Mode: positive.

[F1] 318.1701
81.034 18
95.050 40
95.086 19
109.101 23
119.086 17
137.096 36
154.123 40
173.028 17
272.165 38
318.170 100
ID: Ion formula C18H24NO4+; adduct and structure open. Eluted at 10.3 min.
Peak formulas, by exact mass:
  318.170: C18H24NO4+ precursor
  272.165: C17H22NO2+ (loss of CH2O2)
  154.123: C9H16NO+
  137.096: C9H13O+
  119.086: C9H11+
  109.101: C8H13+
  95.086: C7H11+
  95.050: C6H7O+
  81.034: C5H5O+

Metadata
Source: Streptomyces clavuligerus
Mass spectrometer: Q Exactive
Sample: extract: PBS; genotype: wild type; medium: SY
Title: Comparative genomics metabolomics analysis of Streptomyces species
